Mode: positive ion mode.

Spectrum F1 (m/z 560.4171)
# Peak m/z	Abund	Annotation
105.0677	3.3
119.0774	3.8
121.0615	12.0
133.0847	9.7
261.2222	4.3	C18H29O+
291.2318	17.3	C19H31O2+
305.2473	29.1	C20H33O2+
306.2496	6.7
315.1832	7.3	C16H27O6+
321.2405	3.2
331.2588	3.5
335.2552	3.3
349.2728	15.8
355.2118	3.8
359.2041	7.4	C18H31O7+
399.2316	6.2
403.2328	69.1	C20H35O8+ loss of C10H23N
404.2353	14.5
543.3887	100.0	C30H55O8+ loss of NH3
544.3889	32.3	C29H54NO8+ loss of CH4
545.3909	6.5
560.4141	38.1	precursor
What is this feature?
The ion is C30H58NO8+. Estimated probability 0.94. It comes off at 1596 s.

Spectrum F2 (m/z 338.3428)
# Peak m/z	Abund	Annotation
93.0665	5.9
97.0568	5.2
98.1065	1.8
100.0943	1.4
111.1169	4.1	C8H15+
114.1108	1.5
115.1012	1.8
125.1040	2.9
128.1058	1.6	C7H14NO+
163.1446	1.5
254.2650	2.7
268.2566	4.4
269.2572	1.9
282.2855	7.0
296.3113	2.0
303.3050	23.8	C22H39+ loss of H2O + NH3
304.3065	7.5
320.9110	1.6
321.3154	40.0	C22H41O+ loss of NH3
322.3163	8.9
330.0413	1.4
338.3417	100.0	precursor
Identity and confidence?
The ion is C22H44NO+. Estimated probability 0.91. It comes off at 2056 s.

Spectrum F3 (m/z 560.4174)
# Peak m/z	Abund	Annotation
121.0631	9.4	C8H9O+
133.0838	6.9
273.2166	5.6
277.2108	6.9
291.2309	40.4	C19H31O2+
292.2388	7.1
305.2452	28.5	C20H33O2+
313.1980	5.2	C17H29O5+
315.1790	12.5	C16H27O6+
317.2472	5.8
321.2333	6.1
349.2705	16.8
355.2047	5.5
359.2086	5.7	C18H31O7+
399.2361	12.8
403.2304	66.1	C20H35O8+ loss of C10H23N
404.2349	15.7
525.3727	8.2
543.3852	100.0	C30H55O8+ loss of NH3
544.3885	30.6
545.3889	8.7
560.4118	51.3	precursor
Annotation?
Ion C30H58NO8+, likely [M+NH4]+ of C30H54O8; structure open. Estimated probability 0.93. It comes off at 1593 s.

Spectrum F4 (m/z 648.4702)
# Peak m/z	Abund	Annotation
121.0644	4.6	C8H9O+
133.0831	2.9
261.2180	3.1
277.2164	2.1
279.1612	1.6
291.2296	2.4
299.1823	1.7
305.2450	10.5	C20H33O2+
306.2444	2.7	C19H32NO2+
331.2589	2.0
349.2694	6.8
350.2686	2.4
491.2807	10.7	C24H43O10+ loss of C10H23N
492.2919	4.1
555.3899	2.0
587.4130	2.1
613.4293	1.7
614.4305	1.6
631.4401	62.1	C34H63O10+ loss of NH3
632.4405	24.1
633.4416	5.7
648.4650	100.0	precursor
Identity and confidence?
The ion is C34H66NO10+. Estimated probability 0.93. It comes off at 1582 s.

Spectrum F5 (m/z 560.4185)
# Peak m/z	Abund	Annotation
91.0474	5.7
105.0652	6.8
119.0776	8.1
121.0617	22.0
131.0708	6.8	C6H11O3+
133.0848	22.4
291.2314	39.8	C19H31O2+
292.2332	8.0
305.2460	26.5	C20H33O2+
315.1805	7.3	C16H27O6+
331.2633	5.4
335.2560	8.6
349.2715	12.9
359.2057	7.8	C18H31O7+
399.2355	13.4
403.2327	58.4	C20H35O8+ loss of C10H23N
404.2360	12.6
525.3774	8.4	C30H53O7+ loss of H2O + NH3
543.3879	100.0	C30H55O8+ loss of NH3
544.3909	30.7
545.3923	6.5
560.4149	46.6	precursor
Identity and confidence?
Ion C30H58NO8+, likely [M+NH4]+ of C30H54O8; structure open. Estimated probability 0.93. It comes off at 1611 s.

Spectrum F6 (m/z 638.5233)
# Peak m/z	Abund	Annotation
95.0827	5.0
133.0825	2.0
265.1627	3.0
327.2066	4.4
339.3273	16.6	C22H43O2+
340.3183	6.9	C21H42NO2+
353.2269	4.9
371.2288	20.6	C16H35O9+
372.2373	6.9
373.2371	2.2
383.3548	16.0
384.3585	6.2
445.3797	2.6
533.4283	5.1
534.4291	2.8
577.4556	6.1
621.4931	100.0	C34H69O9+ loss of NH3
622.4927	41.7	C33H68NO9+ loss of CH4
623.4816	5.4
638.5209	67.9	precursor
Annotation?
The ion is C34H72NO9+. Estimated probability 0.94. It comes off at 1984 s.

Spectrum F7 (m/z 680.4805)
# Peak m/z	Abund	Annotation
307.1088	2.6
327.0823	14.8
383.1369	35.4	C22H24O4P+
384.1473	8.4
439.2048	45.3	C26H32O4P+
440.2089	11.4
441.2057	3.1
495.2693	28.8	C30H40O4P+ loss of C12H27N
496.2681	7.0
497.2691	3.4
551.3168	6.5
607.3892	30.1	C38H56O4P+ loss of C4H11N
608.3894	11.0	C37H55NO4P+ loss of C5H12
663.4513	100.0	C42H64O4P+ loss of NH3
664.4560	45.9
665.4678	8.5
666.4422	2.6
What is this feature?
The ion is C42H67NO4P+. Estimated probability 0.94. It comes off at 2038 s.

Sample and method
Organisms in the study include: Salinispora, Pseudomonas stutzeri, Pseudomonas plecoglossicida, Bacillus velezensis
Instrument: micrOTOF-Q II
Study design: Marine bacterial isolates were grown in A1 liquid medium and extracted with ethyl acetate for molecular networking. The runs cover different isolates plus a medium control.
Preparation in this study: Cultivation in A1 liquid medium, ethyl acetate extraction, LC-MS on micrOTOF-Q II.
Run details: material: culture extract; extract: ethyl acetate; medium: A1 liquid medium
Project: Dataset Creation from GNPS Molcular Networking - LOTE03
